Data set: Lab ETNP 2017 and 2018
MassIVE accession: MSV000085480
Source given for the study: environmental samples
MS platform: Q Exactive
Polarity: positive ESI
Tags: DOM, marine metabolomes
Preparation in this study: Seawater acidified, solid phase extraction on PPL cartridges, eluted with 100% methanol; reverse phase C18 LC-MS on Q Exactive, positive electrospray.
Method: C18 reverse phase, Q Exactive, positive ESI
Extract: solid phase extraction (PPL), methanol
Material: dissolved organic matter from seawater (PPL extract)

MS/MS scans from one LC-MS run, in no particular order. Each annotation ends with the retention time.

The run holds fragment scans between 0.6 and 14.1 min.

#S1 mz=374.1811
[147.0802,234] C10H11O+
[173.0959,266] C12H13O+
[177.0913,217] C11H13O2+
[191.1069,300] C12H15O2+
[201.0910,374] C13H13O2+
[205.0861,319] C12H13O3+
[215.1068,253] C14H15O2+
[219.1020,549]
[229.0864,277] C14H13O3+
[233.1171,526] C14H17O3+
[243.1020,252] C15H15O3+
[247.0961,492] C14H15O4+
[261.1121,725] C15H17O4+
[265.1071,419] C14H17O5+
[275.0910,257] C15H15O5+ (loss of C2H13NO3)
[275.1277,247] C16H19O4+ (loss of CH9NO4)
[279.0862,213] C14H15O6+ (loss of C3H13NO2)
[279.1225,778] C15H19O5+ (loss of C2H9NO3)
[289.1068,401] C16H17O5+ (loss of CH11NO3)
[293.1380,575] C16H21O5+ (loss of CH7NO3)
[297.1328,302] C15H21O6+ (loss of C2H7NO2)
[307.1170,783] C16H19O6+ (loss of CH9NO2)
[311.1485,403] C16H23O6+ (loss of CH5NO2)
[321.1330,499] C17H21O6+ (loss of 2 H2O + NH3)
[325.1279,518] C16H21O7+ (loss of CH7NO)
[339.1440,1000] C17H23O7+ (loss of H2O + NH3)
[356.2586,248]
[357.1544,356] C17H25O8+ (loss of NH3)
Interpretation: C17H28NO8+; most likely C17H24O8 as [M+NH4]+. No structure assigned. Confidence 0.95. Observed at 5.78 min.

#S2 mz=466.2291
[81.0337,193] C5H5O+
[81.0700,141] C6H9+
[93.0699,134] C7H9+
[95.0492,160] C6H7O+
[109.0647,139] C7H9O+
[111.0441,237] C6H7O2+
[121.0649,115] C8H9O+
[123.0442,163] C7H7O2+
[137.0597,425] C8H9O2+
[149.0598,197] C9H9O2+
[153.0549,150] C8H9O3+
[155.0703,1000] C8H11O3+
[167.0704,314] C9H11O3+
[177.0545,249] C10H9O3+
[179.0704,124] C10H11O3+
[181.0858,121] C10H13O3+
[195.0652,431] C10H11O4+
[197.0809,141] C10H13O4+
[209.0803,200] C11H13O4+
[227.0913,432] C11H15O5+
[245.1013,198] C11H17O6+
[331.1178,163]
[349.1292,251] C18H21O7+
[363.1439,204] C19H23O7+
[367.1410,149]
[381.1551,616] C19H25O8+ (loss of CH11NO3)
[399.1681,120]
[431.1309,125]
Interpretation: C20H36NO11+; most likely C20H32O11 as [M+NH4]+. No structure assigned. Confidence 0.99. Observed at 3.99 min.

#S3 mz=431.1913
[79.0545,100] C6H7+
[81.0700,179] C6H9+
[83.0493,75] C5H7O+
[91.0542,73] C7H7+
[93.0699,80] C7H9+
[95.0491,105] C6H7O+
[109.0649,301] C7H9O+
[111.0441,164] C6H7O2+
[113.0597,160] C6H9O2+
[121.0647,92] C8H9O+
[125.0596,86] C7H9O2+
[127.0388,75] C6H7O3+
[127.0753,135] C7H11O2+
[137.0598,1000] C8H9O2+
[149.0596,106] C9H9O2+
[153.0548,79] C8H9O3+
[155.0703,885] C8H11O3+
[167.0707,206] C9H11O3+
[169.0862,260] C9H13O3+
[173.0809,78] C8H13O4+
[187.0966,171] C9H15O4+
[195.0654,179] C10H11O4+
[213.0750,134] C10H13O5+
[227.0888,88]
[245.1015,198] C11H17O6+
[364.1482,73]
[378.1631,69]
[396.1785,80]
Interpretation: C20H31O10+; most likely C20H30O10 as [M+H]+. No structure assigned. Confidence 0.84. Observed at 5.81 min.

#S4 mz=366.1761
[83.0494,81] C5H7O+
[85.0285,150] C4H5O2+
[86.0602,177] C4H8NO+
[88.0758,183] C4H10NO+
[95.0492,63] C6H7O+
[98.0601,122] C5H8NO+
[99.0442,68] C5H7O2+
[111.0440,116] C6H7O2+
[112.0757,118] C6H10NO+
[125.0598,72] C7H9O2+
[128.0704,141] C6H10NO2+
[130.0863,171] C6H12NO2+
[142.0862,66] C7H12NO2+
[155.0336,55] C7H7O4+
[158.0816,76] C7H12NO3+
[174.1126,272] C8H16NO3+
[179.0699,70] C10H11O3+
[188.0918,61] C8H14NO4+
[188.1280,107] C9H18NO3+
[206.0805,61]
[207.0651,253]
[224.0919,159]
[225.0757,66]
[284.1132,150] C13H18NO6+ (loss of C2H10O3)
[316.1391,1000] C14H22NO7+ (loss of CH6O2)
[348.1051,62]
[348.1660,171] C15H26NO8+ (loss of H2O)
[349.1390,95]
Interpretation: C15H28NO9+; most likely C15H27NO9 as [M+H]+. No structure assigned. Confidence 0.90. Observed at 2.47 min.

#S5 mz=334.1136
[88.0759,171] C4H10NO+
[95.0128,152] C5H3O2+
[99.0078,140] C4H3O3+
[116.0707,769] C5H10NO2+
[126.0550,262] C6H8NO2+
[150.0551,278] C8H8NO2+
[158.0815,193] C7H12NO3+
[168.0657,541] C8H10NO3+
[178.0500,311] C9H8NO3+
[186.0764,1000] C8H12NO4+
[193.0858,83] C11H13O3+
[196.0604,266] C9H10NO4+
[206.0453,185] C10H8NO4+
[210.0763,372] C10H12NO4+
[221.0818,80] C12H13O4+
[228.0869,555] C10H14NO5+
[238.0710,212] C11H12NO5+ (loss of C2H8O4)
[253.1069,132]
[256.0811,239] C11H14NO6+ (loss of C2H6O3)
[266.0660,406] C12H12NO6+ (loss of CH8O3)
[271.1173,82]
[274.0907,119]
[281.1018,144]
[284.0758,184] C12H14NO7+ (loss of CH6O2)
[299.1121,200]
[302.1434,86]
[316.1007,196]
[316.1573,88]
Interpretation: Best ion formula, uncertain: C13H20NO9+. Confidence 0.88. Observed at 3.57 min.

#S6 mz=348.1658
[95.0491,367] C6H7O+
[99.0445,323] C5H7O2+
[137.0601,306] C8H9O2+
[167.0706,341] C9H11O3+
[179.0702,353] C10H11O3+
[193.0848,330]
[207.0644,456]
[207.1011,375] C12H15O3+
[217.0853,398] C13H13O3+
[221.0817,433] C12H13O4+
[225.0758,346]
[235.0962,457] C13H15O4+
[249.1115,483] C14H17O4+ (loss of CH9NO4)
[253.0717,302] C12H13O6+ (loss of C3H13NO2)
[253.1069,321] C13H17O5+ (loss of C2H9NO3)
[263.0920,404] C14H15O5+ (loss of CH11NO3)
[267.0876,572]
[267.1208,472]
[277.1077,328] C15H17O5+ (loss of H9NO3)
[281.1023,438] C14H17O6+ (loss of CH9NO2)
[285.0968,670] C13H17O7+ (loss of C2H9NO)
[295.0818,299]
[295.1176,1000] C15H19O6+ (loss of 2 H2O + NH3)
[313.0912,585]
[313.1277,939] C15H21O7+ (loss of H2O + NH3)
[316.1382,993] C14H22NO7+ (loss of CH4O)
[330.1365,536]
[331.1351,493]
Interpretation: The ion is C15H26NO8+. Confidence 0.93. Observed at 3.62 min.

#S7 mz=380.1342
[122.0603,29]
[139.0391,34]
[150.0551,51] C8H8NO2+
[165.0548,80] C9H9O3+
[183.0802,31]
[199.0755,25]
[226.0863,60] C14H12NO2+
[227.0707,33]
[228.0654,57] C13H10NO3+
[242.0808,50] C14H12NO3+
[252.0654,34]
[254.0808,34]
[256.0602,47]
[270.0760,99] C15H12NO4+
[274.0711,138] C14H12NO5+
[280.0602,43] C16H10NO4+
[288.0865,84] C15H14NO5+ (loss of C3H8O3)
[298.0708,133] C16H12NO5+ (loss of C2H10O3)
[316.0816,707] C16H14NO6+ (loss of C2H8O2)
[330.1353,25]
[345.1330,42]
[345.1702,48]
[348.1081,1000] C17H18NO7+ (loss of CH4O)
[348.1432,44]
[362.1617,26]
[363.1436,59]
[363.1814,34]
[380.1340,37] precursor
Interpretation: C18H22NO8+; most likely C18H21NO8 as [M+H]+. No structure assigned. Confidence 0.97. Observed at 5.93 min.

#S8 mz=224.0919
[93.0700,82] C7H9+
[107.0852,40]
[108.0807,69] C7H10N+
[119.0854,41] C9H11+
[121.0646,49] C8H9O+
[122.0600,174] C7H8NO+
[136.0756,275] C8H10NO+ (loss of C3H4O3)
[150.0547,132] C8H8NO2+ (loss of C3H6O2)
[150.0912,46] C9H12NO+ (loss of C2H2O3)
[151.0753,50] C9H11O2+ (loss of C2H3NO2)
[164.0701,444] C9H10NO2+ (loss of C2H4O2)
[164.1058,191]
[166.0954,58]
[168.1020,149] C9H14NO2+ (loss of C2O2)
[178.0836,61]
[178.1207,95]
[179.0700,53] C10H11O3+ (loss of CH3NO)
[179.1067,56]
[182.0814,53] C9H12NO3+ (loss of C2H2O)
[185.1669,62]
[192.0654,1000] C10H10NO3+ (loss of CH4O)
[192.1008,103]
[196.0968,678] C10H14NO3+ (loss of CO)
[206.0828,62]
[206.1165,186]
[206.1538,66]
[215.1775,321]
[224.0919,984] precursor
Interpretation: The ion is C11H14NO4+. Confidence 1.00. Observed at 4.73 min.

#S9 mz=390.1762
[175.0755,348] C11H11O2+
[181.0860,270] C10H13O3+
[189.0908,342] C12H13O2+
[193.0857,326] C11H13O3+
[205.0862,281] C12H13O3+
[207.1014,330] C12H15O3+
[217.0861,439]
[221.0805,274]
[231.1016,419] C14H15O3+
[235.0966,430]
[245.0806,380] C14H13O4+
[249.1122,478] C14H17O4+
[259.0969,425] C15H15O4+
[263.0911,361] C14H15O5+
[277.1071,735] C15H17O5+
[281.1020,311] C14H17O6+
[291.1224,479] C16H19O5+ (loss of CH9NO4)
[295.0812,274] C14H15O7+ (loss of C3H13NO2)
[295.1174,753] C15H19O6+ (loss of C2H9NO3)
[305.1019,624] C16H17O6+ (loss of CH11NO3)
[309.1327,590] C16H21O6+ (loss of CH7NO3)
[313.1275,371] C15H21O7+ (loss of C2H7NO2)
[319.1175,319] C17H19O6+ (loss of H9NO3)
[323.1127,770] C16H19O7+ (loss of CH9NO2)
[327.1436,432] C16H23O7+ (loss of CH5NO2)
[337.1281,772] C17H21O7+ (loss of 2 H2O + NH3)
[341.1225,568] C16H21O8+ (loss of CH7NO)
[355.1388,1000] C17H23O8+ (loss of H2O + NH3)
Interpretation: C17H28NO9+; most likely C17H24O9 as [M+NH4]+. No structure assigned. Confidence 0.97. Observed at 4.91 min.

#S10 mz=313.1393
[80.0497,225] C5H6N+
[81.0338,132] C5H5O+
[86.0602,119] C4H8NO+
[107.0492,297] C7H7O+
[109.0649,119] C7H9O+
[110.0602,119] C6H8NO+
[122.0603,131] C7H8NO+
[124.0759,120] C7H10NO+
[135.0442,193] C8H7O2+
[140.0706,322] C7H10NO2+
[141.0549,144] C7H9O3+
[152.0708,299] C8H10NO2+
[153.0546,119] C8H9O3+
[166.0865,137] C9H12NO2+
[167.0704,978] C9H11O3+
[175.0750,120] C11H11O2+
[176.1067,120] C11H14NO+
[189.0906,130] C12H13O2+
[194.0811,174] C10H12NO3+
[222.0764,173] C11H12NO4+ (loss of C3H9NO2)
[226.1082,151] C11H16NO4+ (loss of C3H5NO2)
[239.1043,193]
[263.1025,121] C13H15N2O4+ (loss of CH6O2)
[277.1062,110]
[281.1140,254] C13H17N2O5+ (loss of CH4O)
[295.1268,155]
[296.1135,175] C14H18NO6+ (loss of NH3)
[313.1399,1000] precursor
Interpretation: The ion is C14H21N2O6+. Confidence 0.99. Observed at 3.41 min.

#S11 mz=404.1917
[109.0648,359] C7H9O+
[175.0755,347] C11H11O2+
[189.0912,446] C12H13O2+
[203.0706,361] C12H11O3+
[207.1011,356] C12H15O3+
[217.0865,558] C13H13O3+
[221.1167,360] C13H17O3+
[231.1019,513]
[235.0961,399]
[245.0807,554]
[249.1120,587]
[259.0966,600] C15H15O4+
[259.1327,355] C16H19O3+
[263.0908,429]
[263.1274,427] C15H19O4+
[267.1227,408] C14H19O5+
[277.1068,1000] C15H17O5+
[291.1223,621] C16H19O5+
[295.1176,660] C15H19O6+
[305.1016,615] C16H17O6+ (loss of C2H13NO3)
[309.1328,936] C16H21O6+ (loss of C2H9NO3)
[319.1170,396] C17H19O6+ (loss of CH11NO3)
[323.1122,559] C16H19O7+ (loss of C2H11NO2)
[327.1439,498] C16H23O7+ (loss of C2H7NO2)
[337.1274,879] C17H21O7+ (loss of CH9NO2)
[337.1644,414]
[355.1383,791] C17H23O8+ (loss of CH7NO)
[369.1530,611] C18H25O8+ (loss of H2O + NH3)
Interpretation: C18H30NO9+; most likely C18H26O9 as [M+NH4]+. No structure assigned. Confidence 0.97. Observed at 6.76 min.

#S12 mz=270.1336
[99.0441,23]
[136.0757,149] C8H10NO+
[152.1070,27]
[154.0862,88] C8H12NO2+
[164.0697,28]
[178.0855,30]
[179.0704,30]
[193.0860,33]
[196.0969,1000] C10H14NO3+ (loss of C3H6O2)
[206.0811,53] C11H12NO3+ (loss of C2H8O2)
[207.1015,28]
[210.1124,51] C11H16NO3+ (loss of C2H4O2)
[235.0603,35]
[238.1073,123] C12H16NO4+ (loss of CH4O)
[252.1216,20]
[253.1069,78] C13H17O5+ (loss of NH3)
[270.1332,236] precursor
Interpretation: The ion is C13H20NO5+. Confidence 1.00. Observed at 5.27 min.

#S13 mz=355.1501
[83.0491,42] C5H7O+
[111.0441,124] C6H7O2+
[159.0801,41] C11H11O+
[168.0655,53] C8H10NO3+
[189.0909,45] C12H13O2+
[203.0693,42] C12H11O3+
[246.1122,41] C14H16NO3+
[247.1435,57] C14H19N2O2+
[273.0782,42]
[273.1129,42]
[277.1176,46] C14H17N2O4+ (loss of C2H6O3)
[278.1025,45] C14H16NO5+ (loss of C2H7NO2)
[291.0901,60]
[291.1313,68]
[293.1511,63]
[301.1173,121] C16H17N2O4+ (loss of 3 H2O)
[305.1135,79] C15H17N2O5+ (loss of CH6O2)
[309.1058,63]
[309.1411,51]
[310.1274,43] C15H20NO6+ (loss of CH3NO)
[319.1274,197]
[320.1172,62]
[323.1231,68] C15H19N2O6+ (loss of CH4O)
[337.1009,161]
[337.1398,472] C16H21N2O6+ (loss of H2O)
[337.1805,51]
[338.1269,116]
[355.1510,1000] precursor
Interpretation: The ion is C16H23N2O7+. Confidence 0.91. Observed at 2.44 min.

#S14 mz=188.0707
[128.0495,39]
[146.0601,1000] C9H8NO+ (loss of C2H2O)
[174.0551,473] C10H8NO2+ (loss of CH2)
[188.0706,451] precursor
Interpretation: The ion is C11H10NO2+. Confidence 1.00. Observed at 6.56 min.

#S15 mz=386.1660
[83.0493,122] C5H7O+
[85.0285,268] C4H5O2+
[87.0443,135] C4H7O2+
[95.0128,35]
[95.0492,37]
[97.0285,83] C5H5O2+
[99.0441,231] C5H7O2+
[111.0441,233] C6H7O2+
[113.0234,124] C5H5O3+
[127.0389,188] C6H7O3+
[129.0545,90] C6H9O3+
[131.0339,83] C5H7O4+
[141.0183,86] C6H5O4+
[143.0706,80] C7H11O3+
[145.0497,68] C6H9O4+
[155.0339,1000] C7H7O4+
[159.0289,72] C6H7O5+
[159.0653,87] C7H11O4+
[169.0498,37]
[171.0656,58] C8H11O4+
[173.0446,385] C7H9O5+
[181.0489,62] C9H9O4+
[187.0597,65] C8H11O5+
[191.0549,89] C7H11O6+
[333.0971,88]
[351.0692,57]
[351.1098,100]
[369.1275,54]
Interpretation: C14H28NO11+; most likely C14H24O11 as [M+NH4]+. No structure assigned. Likely class: Organooxygen compounds. Confidence 0.99. Observed at 1.65 min.

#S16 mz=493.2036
[84.0445,42] C4H6NO+
[96.0443,39]
[98.0600,39]
[109.0286,21]
[126.0550,226] C6H8NO2+
[127.0389,22]
[138.0550,1000] C7H8NO2+
[144.0656,193] C6H10NO3+
[168.0656,318] C8H10NO3+
[186.0761,303] C8H12NO4+
[204.0868,436] C8H14NO5+
[290.1236,23]
Interpretation: The ion is C20H33N2O12+. Likely class: Organooxygen compounds. Confidence 1.00. Observed at 2.53 min.

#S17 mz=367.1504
[110.0603,70] C6H8NO+
[152.0708,69] C8H10NO2+
[164.0707,155] C9H10NO2+
[173.0961,116] C12H13O+
[189.0916,71] C12H13O2+
[196.0970,87] C10H14NO3+
[201.0911,77] C13H13O2+
[215.1050,78]
[243.1029,83]
[257.1145,88]
[275.0997,97] C11H17NO7+•
[285.1130,96]
[289.1165,179] C12H19NO7+•
[303.1279,144]
[305.1491,85] C16H21N2O4+ (loss of CH2O3)
[307.1275,145]
[317.1129,186] C16H17N2O5+ (loss of CH6O2)
[321.1426,134]
[322.1319,73]
[331.1237,152]
[332.1141,89] C17H18NO6+ (loss of H2O + NH3)
[335.1240,408] C16H19N2O6+ (loss of CH4O)
[335.1620,81]
[349.0980,95]
[349.1383,504] C17H21N2O6+ (loss of H2O)
[349.1780,132]
[350.1263,173]
[367.1499,1000] precursor
Interpretation: The ion is C17H23N2O7+. Confidence 0.97. Observed at 3.30 min.

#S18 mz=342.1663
[83.0493,187] C5H7O+
[84.0809,174] C5H10N+
[126.0913,210] C7H12NO+
[182.1290,201] C9H16N3O+
[183.0766,196] C8H11N2O3+
[192.0779,112] C11H12O3+•
[208.1446,124] C11H18N3O+
[225.0882,120]
[232.1096,192] C14H16O3+•
[233.1174,130] C14H17O3+
[251.1038,221]
[261.1122,160]
[264.0956,126]
[264.1330,247]
[265.1190,227] C13H17N2O4+ (loss of C2H7NO2)
[274.1172,151]
[279.1230,192]
[282.1064,107]
[282.1445,719] C13H20N3O4+ (loss of C2H4O2)
[283.1289,104] C13H19N2O5+ (loss of C2H5NO)
[289.1068,142]
[300.1551,312] C13H22N3O5+ (loss of C2H2O)
[306.1424,149]
[307.1177,304]
[310.1301,113]
[324.1543,702] C15H22N3O5+ (loss of H2O)
[325.1275,345]
[342.1657,1000] precursor
Interpretation: C15H24N3O6+; most likely C15H23N3O6 as [M+H]+. No structure assigned. Likely class: Carboxylic acids and derivatives. Confidence 0.95. Observed at 4.03 min.
